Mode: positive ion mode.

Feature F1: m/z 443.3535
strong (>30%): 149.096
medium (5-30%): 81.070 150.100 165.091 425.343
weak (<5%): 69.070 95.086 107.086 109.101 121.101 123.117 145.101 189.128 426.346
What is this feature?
Composition C29H47O3+; not identified further. (p = 0.99). It comes off at 5.2 min.
Assigned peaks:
425.343: C29H45O2+ (H2O lost)
165.091: C10H13O2+
149.096: C10H13O+
109.101: C8H13+
95.086: C7H11+
81.070: C6H9+

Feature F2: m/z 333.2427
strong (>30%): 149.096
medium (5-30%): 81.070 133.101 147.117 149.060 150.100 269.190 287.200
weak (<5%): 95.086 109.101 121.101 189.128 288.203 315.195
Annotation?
Composition C21H33O3+; not identified further. (p = 0.99). It comes off at 4.7 min.
Assigned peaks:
287.200: C19H27O2+ (C2H6O lost)
269.190: C19H25O+ (C2H8O2 lost)
189.128: C13H17O+ (C8H16O2 lost)
149.096: C10H13O+ (C11H20O2 lost)
149.060: C9H9O2+ (C12H24O lost)
147.117: C11H15+ (C10H18O3 lost)
133.101: C10H13+
109.101: C8H13+
95.086: C7H11+
81.070: C6H9+

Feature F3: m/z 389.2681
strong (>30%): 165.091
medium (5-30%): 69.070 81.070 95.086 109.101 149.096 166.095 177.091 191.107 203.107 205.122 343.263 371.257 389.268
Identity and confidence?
Composition C24H37O4+; not identified further. Likely class: Prenol lipids. (p = 1.00). It comes off at 5.2 min.
Assigned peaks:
389.268: C24H37O4+ precursor
371.257: C24H35O3+ (H2O lost)
343.263: C23H35O2+ (CH2O2 lost)
205.122: C13H17O2+ (C11H20O2 lost)
203.107: C13H15O2+ (C11H22O2 lost)
191.107: C12H15O2+ (C12H22O2 lost)
177.091: C11H13O2+
165.091: C10H13O2+
149.096: C10H13O+
109.101: C8H13+
95.086: C7H11+
81.070: C6H9+
69.070: C5H9+

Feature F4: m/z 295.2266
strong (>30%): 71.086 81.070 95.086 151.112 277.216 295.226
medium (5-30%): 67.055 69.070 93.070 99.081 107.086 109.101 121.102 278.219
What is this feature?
Composition C18H31O3+; not identified further. (p = 1.00). It comes off at 5.1 min.
Assigned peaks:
295.226: C18H31O3+ precursor
277.216: C18H29O2+ (H2O lost)
151.112: C10H15O+ (C8H16O2 lost)
109.101: C8H13+ (C10H18O3 lost)
107.086: C8H11+ (C10H20O3 lost)
99.081: C6H11O+ (C12H20O2 lost)
95.086: C7H11+
93.070: C7H9+
81.070: C6H9+
71.086: C5H11+
69.070: C5H9+
67.055: C5H7+

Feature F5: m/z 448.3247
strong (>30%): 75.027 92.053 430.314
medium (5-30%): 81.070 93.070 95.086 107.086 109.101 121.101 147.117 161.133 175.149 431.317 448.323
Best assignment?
Tentative composition C27H46NO2S+. (p = 0.84). It comes off at 4.6 min.
Assigned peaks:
448.323: C27H46NO2S+ precursor
430.314: C27H44NOS+ (H2O lost)
175.149: C13H19+
161.133: C12H17+
147.117: C11H15+
109.101: C8H13+
107.086: C8H11+
95.086: C7H11+
93.070: C7H9+
92.053: C3H10NS+
81.070: C6H9+
75.027: C3H7S+

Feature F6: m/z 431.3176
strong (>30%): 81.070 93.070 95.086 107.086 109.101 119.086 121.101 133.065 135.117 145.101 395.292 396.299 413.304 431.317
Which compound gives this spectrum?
Composition C27H43O4+; not identified further. (p = 0.98). It comes off at 4.8 min.
Assigned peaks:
431.317: C27H43O4+ precursor
413.304: C27H41O3+ (H2O lost)
395.292: C27H39O2+ (2 H2O lost)
145.101: C11H13+
135.117: C10H15+
133.065: C9H9O+
119.086: C9H11+
109.101: C8H13+
107.086: C8H11+
95.086: C7H11+
93.070: C7H9+
81.070: C6H9+

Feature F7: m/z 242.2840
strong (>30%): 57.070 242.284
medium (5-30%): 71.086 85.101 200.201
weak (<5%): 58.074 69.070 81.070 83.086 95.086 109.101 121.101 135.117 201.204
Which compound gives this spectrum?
Composition C16H36N+; not identified further. Likely class: Organonitrogen compounds. (p = 1.00). It comes off at 5.1 min.
Assigned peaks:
242.284: C16H36N+ precursor
85.101: C6H13+ (C10H23N lost)
71.086: C5H11+ (C11H25N lost)
69.070: C5H9+ (C11H27N lost)
57.070: C4H9+ (C12H27N lost)

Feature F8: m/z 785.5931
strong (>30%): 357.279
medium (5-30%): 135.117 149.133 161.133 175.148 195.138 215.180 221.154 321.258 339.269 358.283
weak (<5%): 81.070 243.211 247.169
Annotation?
Composition C48H81O8+; not identified further. (p = 1.00). It comes off at 5.0 min.
Assigned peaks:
357.279: C24H37O2+
339.269: C24H35O+
321.258: C24H33+
247.169: C16H23O2+
243.211: C18H27+
221.154: C14H21O2+
215.180: C16H23+
195.138: C12H19O2+
175.148: C13H19+
161.133: C12H17+
149.133: C11H17+
135.117: C10H15+
81.070: C6H9+
Candidates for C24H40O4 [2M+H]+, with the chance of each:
Hyodeoxycholic acid, CC(CCC(=O)O)C1CCC2C3CC(O)C4CC(O)CCC4(C)C3CCC12C (0.30)
ChenoDeoxyCholic acid, CC(CCC(=O)O)C1CCC2C3C(O)CC4CC(O)CCC4(C)C3CCC12C (0.12)
CC(CCC(=O)O)C1CCC2C3CCC4CC(O)CCC4(C)C3C(O)CC12C (0.04)
not listed (0.54)

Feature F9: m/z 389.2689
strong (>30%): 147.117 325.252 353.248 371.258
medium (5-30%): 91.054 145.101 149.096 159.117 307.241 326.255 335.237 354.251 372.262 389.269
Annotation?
Composition C24H37O4+; not identified further. Likely class: Steroids and steroid derivatives. (p = 1.00). It comes off at 4.8 min.
Assigned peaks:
389.269: C24H37O4+ precursor
371.258: C24H35O3+ (H2O lost)
353.248: C24H33O2+ (2 H2O lost)
335.237: C24H31O+ (3 H2O lost)
325.252: C23H33O+ (CH2O2 + H2O lost)
307.241: C23H31+ (CH6O4 lost)
159.117: C12H15+
149.096: C10H13O+
147.117: C11H15+
145.101: C11H13+
91.054: C7H7+

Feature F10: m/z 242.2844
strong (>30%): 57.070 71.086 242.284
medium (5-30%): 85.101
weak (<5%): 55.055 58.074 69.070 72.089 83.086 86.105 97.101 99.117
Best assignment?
Composition C16H36N+; not identified further. (p = 1.00). It comes off at 5.2 min.
Assigned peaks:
242.284: C16H36N+ precursor
85.101: C6H13+ (C10H23N lost)
71.086: C5H11+ (C11H25N lost)
57.070: C4H9+ (C12H27N lost)

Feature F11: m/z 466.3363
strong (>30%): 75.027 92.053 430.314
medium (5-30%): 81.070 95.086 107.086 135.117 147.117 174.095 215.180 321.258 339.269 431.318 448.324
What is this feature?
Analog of Met-HDCA (CSCCC(NC(=O)CCC(C)C1CCC2C3CC(O)C4CC(O)CCC4(C)C3CCC12C)C(=O)O); mass difference -58.0055, -C2H2O2. Formula C27H47NO3S, [M+H]+. Treat the relationship as a lead only. It comes off at 5.0 min.
Assigned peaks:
448.324: C27H46NO2S+ (H2O lost)
430.314: C27H44NOS+ (2 H2O lost)
339.269: C24H35O+ (C3H13NO2S lost)
321.258: C24H33+ (C3H15NO3S lost)
215.180: C16H23+
174.095: C8H16NOS+
147.117: C11H15+
135.117: C10H15+
107.086: C8H11+
95.086: C7H11+
92.053: C3H10NS+
81.070: C6H9+
75.027: C3H7S+

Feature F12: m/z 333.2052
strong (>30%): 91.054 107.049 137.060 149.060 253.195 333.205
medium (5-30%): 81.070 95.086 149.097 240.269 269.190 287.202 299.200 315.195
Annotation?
Tentative composition C20H29O4+. (p = 0.70). It comes off at 5.0 min.
Assigned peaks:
333.205: C20H29O4+ precursor
315.195: C20H27O3+ (H2O lost)
287.202: C19H27O2+ (CH2O2 lost)
269.190: C19H25O+ (CH2O2 + H2O lost)
253.195: C19H25+ (CH4O4 lost)
149.097: C10H13O+ (C10H16O3 lost)
149.060: C9H9O2+ (C11H20O2 lost)
137.060: C8H9O2+ (C12H20O2 lost)
107.049: C7H7O+
95.086: C7H11+
91.054: C7H7+
81.070: C6H9+

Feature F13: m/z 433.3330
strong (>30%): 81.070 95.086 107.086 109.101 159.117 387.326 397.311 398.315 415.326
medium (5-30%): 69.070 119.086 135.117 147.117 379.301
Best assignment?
Composition C27H45O4+; not identified further. (p = 1.00). It comes off at 5.2 min.
Assigned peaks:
397.311: C27H41O2+ (2 H2O lost)
387.326: C26H43O2+ (CH2O2 lost)
379.301: C27H39O+ (3 H2O lost)
159.117: C12H15+
147.117: C11H15+
135.117: C10H15+
119.086: C9H11+
109.101: C8H13+
107.086: C8H11+
95.086: C7H11+
81.070: C6H9+
69.070: C5H9+

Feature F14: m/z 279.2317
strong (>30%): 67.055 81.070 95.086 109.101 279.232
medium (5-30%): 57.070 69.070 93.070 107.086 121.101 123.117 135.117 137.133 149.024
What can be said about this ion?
Composition C18H31O2+; not identified further. Likely class: Fatty Acyls. (p = 1.00). It comes off at 5.2 min.
Assigned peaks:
279.232: C18H31O2+ precursor
137.133: C10H17+ (C8H14O2 lost)
135.117: C10H15+ (C8H16O2 lost)
123.117: C9H15+ (C9H16O2 lost)
109.101: C8H13+ (C10H18O2 lost)
107.086: C8H11+ (C10H20O2 lost)
95.086: C7H11+ (C11H20O2 lost)
93.070: C7H9+ (C11H22O2 lost)
81.070: C6H9+ (C12H22O2 lost)
69.070: C5H9+
67.055: C5H7+
57.070: C4H9+

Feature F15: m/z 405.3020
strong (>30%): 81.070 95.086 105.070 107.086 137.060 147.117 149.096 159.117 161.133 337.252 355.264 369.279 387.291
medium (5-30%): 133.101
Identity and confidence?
[M+H]+ of C25H40O4; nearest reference COC(=O)CCC(C)C1CCC2C3CC(=O)C4CC(O)CCC4(C)C3CCC12C, or a close isomer. Alternative with the same formula: methyl (3alpha)-3-hydroxy-12-oxocholan-24-oate (COC(=O)CCC(C)C1CCC2C3CCC4CC(O)CCC4(C)C3CC(=O)C12C). It comes off at 5.2 min.
Assigned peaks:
387.291: C25H39O3+ (H2O lost)
369.279: C25H37O2+ (2 H2O lost)
355.264: C24H35O2+ (CH6O2 lost)
337.252: C24H33O+ (CH8O3 lost)
161.133: C12H17+
159.117: C12H15+
147.117: C11H15+
133.101: C10H13+
107.086: C8H11+
105.070: C8H9+
95.086: C7H11+
81.070: C6H9+

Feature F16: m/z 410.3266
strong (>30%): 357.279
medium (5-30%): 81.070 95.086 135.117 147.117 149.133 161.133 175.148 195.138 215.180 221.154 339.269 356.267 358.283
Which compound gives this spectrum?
Putatively Deoxycholic acid (C24H40O4, [M+NH4]+): CC(CCC(=O)O)C1CCC2C3CCC4CC(O)CCC4(C)C3CC(O)C12C Alternative with the same formula: ChenoDeoxyCholic acid (CC(CCC(=O)O)C1CCC2C3C(O)CC4CC(O)CCC4(C)C3CCC12C). It comes off at 5.0 min.
Assigned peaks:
357.279: C24H37O2+ (2 H2O + NH3 lost)
339.269: C24H35O+ (H9NO3 lost)
221.154: C14H21O2+ (C10H23NO2 lost)
215.180: C16H23+ (C8H21NO4 lost)
195.138: C12H19O2+
175.148: C13H19+
161.133: C12H17+
149.133: C11H17+
147.117: C11H15+
135.117: C10H15+
95.086: C7H11+
81.070: C6H9+

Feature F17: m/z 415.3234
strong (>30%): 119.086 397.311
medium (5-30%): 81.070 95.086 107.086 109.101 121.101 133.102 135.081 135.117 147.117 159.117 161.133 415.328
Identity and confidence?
Composition C27H43O3+; not identified further. Likely class: Steroids and steroid derivatives. (p = 1.00). It comes off at 4.9 min.
Assigned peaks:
397.311: C27H41O2+ (H2O lost)
161.133: C12H17+
159.117: C12H15+
147.117: C11H15+
135.117: C10H15+
135.081: C9H11O+
133.102: C10H13+
119.086: C9H11+
109.101: C8H13+
107.086: C8H11+
95.086: C7H11+
81.070: C6H9+

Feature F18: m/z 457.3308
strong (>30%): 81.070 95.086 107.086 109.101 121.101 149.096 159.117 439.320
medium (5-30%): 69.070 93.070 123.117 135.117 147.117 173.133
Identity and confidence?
Tentative composition C29H45O4+. (p = 0.50). It comes off at 5.0 min.
Assigned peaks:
439.320: C29H43O3+ (H2O lost)
173.133: C13H17+
159.117: C12H15+
149.096: C10H13O+
147.117: C11H15+
135.117: C10H15+
123.117: C9H15+
109.101: C8H13+
107.086: C8H11+
95.086: C7H11+
93.070: C7H9+
81.070: C6H9+
69.070: C5H9+

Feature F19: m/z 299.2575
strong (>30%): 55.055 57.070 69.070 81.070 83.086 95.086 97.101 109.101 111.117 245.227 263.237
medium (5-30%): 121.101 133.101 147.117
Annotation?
Composition C18H35O3+; not identified further. (p = 1.00). It comes off at 5.2 min.
Assigned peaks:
263.237: C18H31O+ (2 H2O lost)
245.227: C18H29+ (3 H2O lost)
147.117: C11H15+ (C7H20O3 lost)
133.101: C10H13+ (C8H22O3 lost)
111.117: C8H15+ (C10H20O3 lost)
109.101: C8H13+ (C10H22O3 lost)
97.101: C7H13+
95.086: C7H11+
83.086: C6H11+
81.070: C6H9+
69.070: C5H9+
57.070: C4H9+
55.055: C4H7+

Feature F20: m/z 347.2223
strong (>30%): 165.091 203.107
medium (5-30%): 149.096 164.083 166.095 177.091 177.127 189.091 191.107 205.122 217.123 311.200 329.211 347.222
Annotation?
Ion C21H31O4+, likely [M+H]+ of C21H30O4; structure open. (p = 0.96). It comes off at 5.1 min.
Assigned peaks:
347.222: C21H31O4+ precursor
329.211: C21H29O3+ (H2O lost)
311.200: C21H27O2+ (2 H2O lost)
217.123: C14H17O2+ (C7H14O2 lost)
205.122: C13H17O2+ (C8H14O2 lost)
203.107: C13H15O2+ (C8H16O2 lost)
191.107: C12H15O2+ (C9H16O2 lost)
189.091: C12H13O2+ (C9H18O2 lost)
177.127: C12H17O+ (C9H14O3 lost)
177.091: C11H13O2+ (C10H18O2 lost)
165.091: C10H13O2+ (C11H18O2 lost)
149.096: C10H13O+ (C11H18O3 lost)
Candidates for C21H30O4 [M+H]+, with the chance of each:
Cc1c(C)c2c(c(C)c1O)C=CC(C)(CCCC(C)CCC(=O)O)O2 (in silico) (0.13)
not listed (0.87)

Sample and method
Sample origin: Rattus norvegicus
Acquired on: Q Exactive
Sample metadata: material: feces
Dataset: ONR RatStudy
Accession: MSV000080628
